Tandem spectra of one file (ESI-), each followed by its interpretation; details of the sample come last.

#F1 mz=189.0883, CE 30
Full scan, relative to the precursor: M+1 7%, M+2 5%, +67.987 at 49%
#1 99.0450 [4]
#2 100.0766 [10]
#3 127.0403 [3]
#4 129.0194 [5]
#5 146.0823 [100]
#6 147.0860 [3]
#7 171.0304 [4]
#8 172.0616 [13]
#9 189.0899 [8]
Likely formula C7H14N2O4 ([M-H]-, ion C7H13N2O4-). Class: Carboxylic acids and derivatives. Eluted at 1.5 min.
Peak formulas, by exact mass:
100.0766: C5H10NO-
129.0194: C5H5O4-
146.0823: C6H12NO3-
172.0616: C7H10NO4-
189.0899: C7H13N2O4- (precursor)

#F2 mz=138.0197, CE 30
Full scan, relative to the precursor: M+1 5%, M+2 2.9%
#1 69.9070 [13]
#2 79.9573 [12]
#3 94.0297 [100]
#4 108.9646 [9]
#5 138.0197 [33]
Likely formula C6H5NO3 ([M-H]-, ion C6H4NO3-). Eluted at 1.0 min.
Peak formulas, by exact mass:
94.0297: C5H4NO-
138.0197: C6H4NO3- (precursor)
Candidates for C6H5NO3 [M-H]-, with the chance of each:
3-hydroxypicolinic acid, O=C(O)c1ncccc1O (0.09)
2-oxo-1H-pyridine-3-carboxylic acid, O=C(O)c1ccc[nH]c1=O (0.05)
something else (0.86)

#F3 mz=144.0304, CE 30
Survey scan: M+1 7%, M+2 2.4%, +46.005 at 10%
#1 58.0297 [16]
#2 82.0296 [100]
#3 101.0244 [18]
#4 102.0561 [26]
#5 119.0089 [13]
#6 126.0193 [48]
Ion formula C5H6NO4-; adduct and structure open. Eluted at 1.0 min.
Peak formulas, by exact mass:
58.0297: C2H4NO-
82.0296: C4H4NO-
101.0244: C4H5O3-
126.0193: C5H4NO3-

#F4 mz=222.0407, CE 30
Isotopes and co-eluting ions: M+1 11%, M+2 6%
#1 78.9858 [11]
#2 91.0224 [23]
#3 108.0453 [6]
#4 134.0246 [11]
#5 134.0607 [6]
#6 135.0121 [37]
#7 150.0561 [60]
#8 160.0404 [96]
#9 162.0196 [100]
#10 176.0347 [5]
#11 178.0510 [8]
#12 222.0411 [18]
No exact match. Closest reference: Madurastatin B2, O=C(NC(CO)C(=O)O)c1ccccc1O ([M-H]- 224.0564), shifted by -2.0157 (-H2). Formula C10H9NO5, [M-H]-. The formula is firmer than the structure. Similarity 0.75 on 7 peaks. Eluted at 1.4 min.
Peak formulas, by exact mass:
134.0246: C7H4NO2-
150.0561: C8H8NO2-
160.0404: C9H6NO2-
176.0347: C9H6NO3-
178.0510: C9H8NO3-
222.0411: C10H8NO5- (precursor)

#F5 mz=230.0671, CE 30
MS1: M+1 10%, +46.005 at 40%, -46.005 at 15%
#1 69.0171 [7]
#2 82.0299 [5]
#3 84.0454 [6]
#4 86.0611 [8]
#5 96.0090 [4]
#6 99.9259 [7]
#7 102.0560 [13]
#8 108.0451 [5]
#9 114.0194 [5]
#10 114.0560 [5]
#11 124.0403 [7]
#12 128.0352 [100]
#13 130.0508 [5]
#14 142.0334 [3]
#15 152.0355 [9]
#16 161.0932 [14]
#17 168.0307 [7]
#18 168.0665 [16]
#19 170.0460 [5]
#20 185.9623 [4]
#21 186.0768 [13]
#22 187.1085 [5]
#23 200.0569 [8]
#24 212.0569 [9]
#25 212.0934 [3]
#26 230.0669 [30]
Ion formula C9H12NO6-; adduct and structure open. Class: Carboxylic acids and derivatives. Eluted at 1.3 min.
Peak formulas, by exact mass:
82.0299: C4H4NO-
84.0454: C4H6NO-
86.0611: C4H8NO-
96.0090: C4H2NO2-
102.0560: C4H8NO2-
108.0451: C6H6NO-
114.0194: C4H4NO3-
114.0560: C5H8NO2-
124.0403: C6H6NO2-
128.0352: C5H6NO3-
130.0508: C5H8NO3-
152.0355: C7H6NO3-
168.0307: C7H6NO4-
168.0665: C8H10NO3-
170.0460: C7H8NO4-
186.0768: C8H12NO4-
200.0569: C8H10NO5-
212.0569: C9H10NO5-
230.0669: C9H12NO6- (precursor)

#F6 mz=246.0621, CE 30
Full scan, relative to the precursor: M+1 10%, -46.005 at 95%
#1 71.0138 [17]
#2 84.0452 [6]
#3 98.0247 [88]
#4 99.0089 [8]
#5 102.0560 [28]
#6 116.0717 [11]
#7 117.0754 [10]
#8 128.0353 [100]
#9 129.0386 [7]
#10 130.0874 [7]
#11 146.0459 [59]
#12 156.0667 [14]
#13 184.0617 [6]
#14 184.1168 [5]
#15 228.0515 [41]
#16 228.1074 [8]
Ion formula C9H12NO7-; adduct and structure open. Class: Carboxylic acids and derivatives. Eluted at 1.5 min.
Peak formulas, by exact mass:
71.0138: C3H3O2-
84.0452: C4H6NO-
98.0247: C4H4NO2-
99.0089: C4H3O3-
102.0560: C4H8NO2-
116.0717: C5H10NO2-
128.0353: C5H6NO3-
130.0874: C6H12NO2-
146.0459: C5H8NO4-
156.0667: C7H10NO3-
184.0617: C8H10NO4-
228.0515: C9H10NO6-

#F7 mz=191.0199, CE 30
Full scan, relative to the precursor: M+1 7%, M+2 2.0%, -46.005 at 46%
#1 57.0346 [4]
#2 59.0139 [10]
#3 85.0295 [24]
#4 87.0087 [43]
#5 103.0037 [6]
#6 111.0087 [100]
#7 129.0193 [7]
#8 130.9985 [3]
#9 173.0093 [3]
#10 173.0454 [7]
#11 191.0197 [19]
Ion formula C6H7O7-; adduct and structure open. Eluted at 1.3 min.
Peak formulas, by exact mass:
59.0139: C2H3O2-
85.0295: C4H5O2-
87.0087: C3H3O3-
103.0037: C3H3O4-
111.0087: C5H3O3-
129.0193: C5H5O4-
191.0197: C6H7O7- (precursor)

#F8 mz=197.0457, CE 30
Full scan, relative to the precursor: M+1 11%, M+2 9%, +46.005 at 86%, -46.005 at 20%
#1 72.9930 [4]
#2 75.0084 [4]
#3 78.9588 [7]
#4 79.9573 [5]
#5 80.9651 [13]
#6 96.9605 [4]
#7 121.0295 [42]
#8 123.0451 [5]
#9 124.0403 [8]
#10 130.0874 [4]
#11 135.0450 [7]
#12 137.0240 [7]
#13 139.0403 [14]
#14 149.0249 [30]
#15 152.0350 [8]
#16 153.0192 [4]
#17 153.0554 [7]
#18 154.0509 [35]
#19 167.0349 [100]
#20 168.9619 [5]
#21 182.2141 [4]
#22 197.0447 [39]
Ion formula C9H9O5-; adduct and structure open. Eluted at 1.0 min.
Peak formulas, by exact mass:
75.0084: C2H3O3-
121.0295: C7H5O2-
123.0451: C7H7O2-
135.0450: C8H7O2-
137.0240: C7H5O3-
139.0403: C7H7O3-
149.0249: C8H5O3-
153.0192: C7H5O4-
153.0554: C8H9O3-
167.0349: C8H7O4-
197.0447: C9H9O5- (precursor)

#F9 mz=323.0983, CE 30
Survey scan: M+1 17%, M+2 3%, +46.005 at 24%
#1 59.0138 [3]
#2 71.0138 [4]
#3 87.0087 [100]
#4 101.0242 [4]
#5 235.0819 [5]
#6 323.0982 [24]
Ion formula C12H19O10-; adduct and structure open. Eluted at 1.4 min.
Peak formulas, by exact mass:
87.0087: C3H3O3-
235.0819: C9H15O7-
323.0982: C12H19O10- (precursor)

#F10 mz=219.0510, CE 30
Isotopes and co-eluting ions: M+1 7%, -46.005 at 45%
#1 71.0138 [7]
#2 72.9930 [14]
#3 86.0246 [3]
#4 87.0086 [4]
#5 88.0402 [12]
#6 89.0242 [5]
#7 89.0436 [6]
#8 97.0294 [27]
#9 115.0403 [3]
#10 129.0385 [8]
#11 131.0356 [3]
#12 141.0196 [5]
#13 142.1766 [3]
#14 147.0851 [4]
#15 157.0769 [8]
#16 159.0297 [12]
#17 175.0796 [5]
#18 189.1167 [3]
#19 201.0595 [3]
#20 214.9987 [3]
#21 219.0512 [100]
Ion formula C8H11O7-; adduct and structure open. Eluted at 1.4 min.
Peak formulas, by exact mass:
71.0138: C3H3O2-
72.9930: C2HO3-
87.0086: C3H3O3-
89.0242: C3H5O3-
97.0294: C5H5O2-
115.0403: C5H7O3-
131.0356: C5H7O4-
141.0196: C6H5O4-
159.0297: C6H7O5-
219.0512: C8H11O7- (precursor)

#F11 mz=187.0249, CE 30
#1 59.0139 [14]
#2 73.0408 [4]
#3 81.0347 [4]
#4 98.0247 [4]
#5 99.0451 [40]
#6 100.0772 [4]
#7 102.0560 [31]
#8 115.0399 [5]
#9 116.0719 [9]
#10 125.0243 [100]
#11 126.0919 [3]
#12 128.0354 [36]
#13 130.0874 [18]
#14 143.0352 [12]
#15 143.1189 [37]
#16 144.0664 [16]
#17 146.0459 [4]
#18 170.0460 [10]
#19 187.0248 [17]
Likely formula C7H8O6 ([M-H]-, ion C7H7O6-). Eluted at 1.4 min.
Peak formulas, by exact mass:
59.0139: C2H3O2-
99.0451: C5H7O2-
115.0399: C5H7O3-
125.0243: C6H5O3-
143.0352: C6H7O4-
187.0248: C7H7O6- (precursor)

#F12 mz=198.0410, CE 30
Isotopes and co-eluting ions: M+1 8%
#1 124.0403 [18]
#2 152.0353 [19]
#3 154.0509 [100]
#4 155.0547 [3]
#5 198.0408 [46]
Ion formula C8H8NO5-; adduct and structure open. Class: Pyridines and derivatives. Eluted at 1.3 min.
Peak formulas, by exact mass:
124.0403: C6H6NO2-
152.0353: C7H6NO3-
154.0509: C7H8NO3-
198.0408: C8H8NO5- (precursor)

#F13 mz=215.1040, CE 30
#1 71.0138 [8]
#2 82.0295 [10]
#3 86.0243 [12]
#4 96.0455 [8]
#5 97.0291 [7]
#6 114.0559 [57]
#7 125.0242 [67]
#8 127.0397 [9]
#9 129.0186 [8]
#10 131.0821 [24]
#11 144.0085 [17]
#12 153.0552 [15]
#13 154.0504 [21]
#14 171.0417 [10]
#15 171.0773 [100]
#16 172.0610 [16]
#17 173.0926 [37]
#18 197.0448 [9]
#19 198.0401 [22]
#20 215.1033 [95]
Likely formula C9H16N2O4 ([M-H]-, ion C9H15N2O4-). Class: Carboxylic acids and derivatives. Eluted at 1.3 min.
Peak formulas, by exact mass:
71.0138: C3H3O2-
82.0295: C4H4NO-
86.0243: C3H4NO2-
96.0455: C5H6NO-
97.0291: C5H5O2-
114.0559: C5H8NO2-
125.0242: C6H5O3-
127.0397: C6H7O3-
129.0186: C5H5O4-
131.0821: C5H11N2O2-
153.0552: C8H9O3-
154.0504: C7H8NO3-
171.0417: C6H7N2O4-
171.0773: C7H11N2O3-
172.0610: C7H10NO4-
173.0926: C7H13N2O3-
215.1033: C9H15N2O4- (precursor)
Candidates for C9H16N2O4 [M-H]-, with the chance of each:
H-thr-pro-oh, CC(O)C(N)C(=O)N1CCCC1C(=O)O (0.21)
prolylthreonine, CC(O)C(NC(=O)C1CCCN1)C(=O)O (0.10)
something else (0.69)

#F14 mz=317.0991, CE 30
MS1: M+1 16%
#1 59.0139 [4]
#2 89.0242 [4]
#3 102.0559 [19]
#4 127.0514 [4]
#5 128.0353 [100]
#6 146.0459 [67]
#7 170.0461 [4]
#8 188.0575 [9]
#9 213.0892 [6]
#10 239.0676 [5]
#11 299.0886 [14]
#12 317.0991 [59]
Likely formula C12H18N2O8 ([M-H]-, ion C12H17N2O8-). Class: Carboxylic acids and derivatives. Eluted at 1.5 min.
Peak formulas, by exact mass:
59.0139: C2H3O2-
102.0559: C4H8NO2-
127.0514: C5H7N2O2-
128.0353: C5H6NO3-
146.0459: C5H8NO4-
170.0461: C7H8NO4-
239.0676: C10H11N2O5-
299.0886: C12H15N2O7-
317.0991: C12H17N2O8- (precursor)
Candidates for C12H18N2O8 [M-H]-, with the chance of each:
CC(=O)NC(CCC(=O)NC(CCC(=O)O)C(=O)O)C(=O)O (in silico) (0.14)
CC(=O)NC(CCC(=O)O)C(=O)NC(CCC(=O)O)C(=O)O (0.09)
something else (0.77)

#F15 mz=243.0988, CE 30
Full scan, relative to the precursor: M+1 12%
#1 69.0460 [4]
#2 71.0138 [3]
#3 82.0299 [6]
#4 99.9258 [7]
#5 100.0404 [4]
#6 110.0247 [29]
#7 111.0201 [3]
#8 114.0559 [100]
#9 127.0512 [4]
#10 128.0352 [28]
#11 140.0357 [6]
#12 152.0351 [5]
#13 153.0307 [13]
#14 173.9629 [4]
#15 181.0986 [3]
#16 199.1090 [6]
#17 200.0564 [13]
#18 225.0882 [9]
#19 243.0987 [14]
Ion formula C10H15N2O5-; adduct and structure open. Class: Carboxylic acids and derivatives. Eluted at 1.3 min.
Peak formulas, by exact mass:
82.0299: C4H4NO-
100.0404: C4H6NO2-
110.0247: C5H4NO2-
114.0559: C5H8NO2-
128.0352: C5H6NO3-
140.0357: C6H6NO3-
152.0351: C7H6NO3-
153.0307: C6H5N2O3-
199.1090: C9H15N2O3-
200.0564: C8H10NO5-
225.0882: C10H13N2O4-
243.0987: C10H15N2O5- (precursor)

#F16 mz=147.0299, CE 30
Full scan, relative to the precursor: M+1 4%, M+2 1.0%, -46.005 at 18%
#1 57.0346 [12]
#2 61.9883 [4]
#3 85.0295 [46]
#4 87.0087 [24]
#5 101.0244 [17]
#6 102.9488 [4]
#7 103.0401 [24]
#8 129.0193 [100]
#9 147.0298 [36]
Ion formula C5H7O5-; adduct and structure open. Class: Hydroxy acids and derivatives. Eluted at 1.4 min.
Peak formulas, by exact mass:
57.0346: C3H5O-
85.0295: C4H5O2-
87.0087: C3H3O3-
101.0244: C4H5O3-
103.0401: C4H7O3-
129.0193: C5H5O4-
147.0298: C5H7O5- (precursor)

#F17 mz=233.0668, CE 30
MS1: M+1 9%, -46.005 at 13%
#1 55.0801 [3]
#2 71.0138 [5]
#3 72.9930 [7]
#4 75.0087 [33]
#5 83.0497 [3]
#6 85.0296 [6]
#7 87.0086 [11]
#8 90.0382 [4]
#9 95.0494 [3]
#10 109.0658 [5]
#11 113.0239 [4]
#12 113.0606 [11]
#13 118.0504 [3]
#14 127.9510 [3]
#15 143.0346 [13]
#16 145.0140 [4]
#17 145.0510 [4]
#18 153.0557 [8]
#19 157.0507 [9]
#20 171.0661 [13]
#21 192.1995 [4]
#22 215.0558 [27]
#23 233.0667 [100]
Ion formula C9H13O7-; adduct and structure open. Eluted at 1.3 min.
Peak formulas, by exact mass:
71.0138: C3H3O2-
72.9930: C2HO3-
75.0087: C2H3O3-
83.0497: C5H7O-
85.0296: C4H5O2-
87.0086: C3H3O3-
95.0494: C6H7O-
109.0658: C7H9O-
113.0239: C5H5O3-
113.0606: C6H9O2-
143.0346: C6H7O4-
145.0140: C5H5O5-
145.0510: C6H9O4-
153.0557: C8H9O3-
157.0507: C7H9O4-
171.0661: C8H11O4-
215.0558: C9H11O6-
233.0667: C9H13O7- (precursor)

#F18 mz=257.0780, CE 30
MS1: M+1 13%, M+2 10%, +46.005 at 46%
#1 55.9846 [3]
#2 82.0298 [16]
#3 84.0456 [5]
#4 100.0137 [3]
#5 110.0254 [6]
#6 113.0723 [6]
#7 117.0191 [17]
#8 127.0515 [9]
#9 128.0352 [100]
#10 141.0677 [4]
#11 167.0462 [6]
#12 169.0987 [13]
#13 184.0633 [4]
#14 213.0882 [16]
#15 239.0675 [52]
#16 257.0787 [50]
Ion formula C10H13N2O6-; adduct and structure open. Class: Carboxylic acids and derivatives. Eluted at 1.4 min.
Peak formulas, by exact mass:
82.0298: C4H4NO-
84.0456: C4H6NO-
110.0254: C5H4NO2-
113.0723: C5H9N2O-
117.0191: C4H5O4-
127.0515: C5H7N2O2-
128.0352: C5H6NO3-
167.0462: C7H7N2O3-
169.0987: C8H13N2O2-
213.0882: C9H13N2O4-
239.0675: C10H11N2O5-
257.0787: C10H13N2O6- (precursor)

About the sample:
MS platform: Thermo Scientific Q Exactive Plus
